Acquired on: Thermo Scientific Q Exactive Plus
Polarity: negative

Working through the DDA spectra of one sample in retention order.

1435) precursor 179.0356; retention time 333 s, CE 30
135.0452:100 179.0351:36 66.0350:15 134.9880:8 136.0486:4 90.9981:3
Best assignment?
C9H7O4-; most likely C9H8O4 as [M-H]-. No structure assigned. Confidence 0.97.
Peaks:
  135.0452 C8H7O2- (loss of CO2)
  179.0351 C9H7O4- (precursor)

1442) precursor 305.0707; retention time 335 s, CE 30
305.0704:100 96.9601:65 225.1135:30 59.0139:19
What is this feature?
C12H17O7S-; most likely C12H18O7S as [M-H]-. No structure assigned. Confidence 1.00.
Ranked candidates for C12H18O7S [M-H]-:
  0.30 Sulfo jasmonate, O=C(O)CC1CCC(=O)C1CC=CCCOS(=O)(=O)O
  0.07 CC(C=CCC1C(=O)CCC1CC(=O)O)OS(=O)(=O)O
  0.63 not listed
Peaks:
  59.0139 C2H3O2-
  96.9601 HO4S-
  225.1135 C12H17O4- (loss of SO3)
  305.0704 C12H17O7S- (precursor)

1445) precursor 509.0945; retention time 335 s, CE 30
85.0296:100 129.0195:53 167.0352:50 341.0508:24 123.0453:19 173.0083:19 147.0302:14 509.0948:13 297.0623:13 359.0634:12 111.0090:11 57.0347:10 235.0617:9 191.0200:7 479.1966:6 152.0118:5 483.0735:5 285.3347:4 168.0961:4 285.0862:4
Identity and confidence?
Ion formula C22H21O14-; adduct and structure open. Confidence 1.00.
Peaks:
  57.0347 C3H5O-
  85.0296 C4H5O2-
  111.0090 C5H3O3-
  123.0453 C7H7O2-
  129.0195 C5H5O4-
  147.0302 C5H7O5-
  167.0352 C8H7O4-
  173.0083 C6H5O6-
  191.0200 C6H7O7-
  235.0617 C12H11O5-
  297.0623 C13H13O8-
  341.0508 C14H13O10-
  359.0634 C14H15O11-
  509.0948 C22H21O14- (precursor)

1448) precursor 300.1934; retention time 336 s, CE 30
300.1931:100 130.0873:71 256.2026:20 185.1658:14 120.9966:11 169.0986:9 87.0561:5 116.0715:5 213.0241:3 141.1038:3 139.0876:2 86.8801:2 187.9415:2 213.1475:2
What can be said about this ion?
C14H26N3O4-; most likely C14H27N3O4 as [M-H]-. No structure assigned. Confidence 0.97.
Ranked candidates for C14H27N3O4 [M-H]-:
  0.23 Ala-Val-Leu, CC(C)CC(NC(=O)C(NC(=O)C(C)N)C(C)C)C(=O)O
  0.17 Ala-Val-Ile, CCC(C)C(NC(=O)C(NC(=O)C(C)N)C(C)C)C(=O)O
  0.60 not listed
Peaks:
  87.0561 C3H7N2O-
  116.0715 C5H10NO2-
  130.0873 C6H12NO2-
  169.0986 C8H13N2O2-
  185.1658 C10H21N2O-
  256.2026 C13H26N3O2- (loss of CO2)
  300.1931 C14H26N3O4- (precursor)

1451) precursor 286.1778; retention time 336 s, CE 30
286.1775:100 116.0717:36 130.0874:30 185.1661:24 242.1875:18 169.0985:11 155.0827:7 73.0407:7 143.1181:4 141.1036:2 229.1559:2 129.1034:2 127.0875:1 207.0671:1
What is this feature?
Ion formula C13H24N3O4-; adduct and structure open. Confidence 1.00.
Peaks:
  73.0407 C2H5N2O-
  116.0717 C5H10NO2-
  129.1034 C6H13N2O-
  130.0874 C6H12NO2-
  141.1036 C7H13N2O-
  143.1181 C7H15N2O-
  155.0827 C7H11N2O2-
  169.0985 C8H13N2O2-
  185.1661 C10H21N2O-
  229.1559 C11H21N2O3- (loss of C2H3NO)
  242.1875 C12H24N3O2- (loss of CO2)
  286.1775 C13H24N3O4- (precursor)

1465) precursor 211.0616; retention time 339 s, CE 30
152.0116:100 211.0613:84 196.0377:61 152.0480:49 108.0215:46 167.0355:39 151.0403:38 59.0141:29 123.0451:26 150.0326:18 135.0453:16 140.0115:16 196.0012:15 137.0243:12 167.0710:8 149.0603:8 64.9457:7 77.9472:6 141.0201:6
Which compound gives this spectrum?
Ion formula C10H11O5-; adduct and structure open. Class: Benzene and substituted derivatives. Confidence 1.00.
Peaks:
  59.0141 C2H3O2-
  108.0215 C6H4O2-•
  123.0451 C7H7O2- (loss of C3H4O3)
  135.0453 C8H7O2- (loss of C2H4O3)
  137.0243 C7H5O3- (loss of C3H6O2)
  140.0115 C6H4O4-•
  141.0201 C6H5O4- (loss of C4H6O)
  149.0603 C9H9O2- (loss of CH2O3)
  150.0326 C8H6O3-•
  151.0403 C8H7O3- (loss of C2H4O2)
  152.0116 C7H4O4-•
  152.0480 C8H8O3-•
  167.0355 C8H7O4- (loss of C2H4O)
  167.0710 C9H11O3- (loss of CO2)
  196.0377 C9H8O5-•
  211.0613 C10H11O5- (precursor)

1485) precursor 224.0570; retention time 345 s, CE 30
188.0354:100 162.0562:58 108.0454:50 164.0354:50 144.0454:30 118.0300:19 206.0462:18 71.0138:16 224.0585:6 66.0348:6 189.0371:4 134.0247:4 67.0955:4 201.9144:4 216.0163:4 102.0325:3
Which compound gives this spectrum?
Ion formula C10H10NO5-; adduct and structure open. Confidence 1.00.
Peaks:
  66.0348 C4H4N-
  71.0138 C3H3O2-
  108.0454 C6H6NO-
  118.0300 C7H4NO-
  134.0247 C7H4NO2- (loss of C3H6O3)
  144.0454 C9H6NO- (loss of CH4O4)
  162.0562 C9H8NO2- (loss of CH2O3)
  164.0354 C8H6NO3- (loss of C2H4O2)
  188.0354 C10H6NO3- (loss of 2 H2O)
  206.0462 C10H8NO4- (loss of H2O)
  224.0585 C10H10NO5- (precursor)

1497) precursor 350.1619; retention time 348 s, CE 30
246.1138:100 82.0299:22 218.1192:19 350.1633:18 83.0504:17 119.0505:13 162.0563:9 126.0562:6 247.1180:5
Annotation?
Ion formula probably C18H24NO6-. Confidence 0.74.
Peaks:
  82.0299 C4H4NO-
  83.0504 C5H7O-
  119.0505 C8H7O-
  126.0562 C6H8NO2-
  162.0563 C9H8NO2-
  218.1192 C13H16NO2-
  246.1138 C14H16NO3-
  350.1633 C18H24NO6- (precursor)
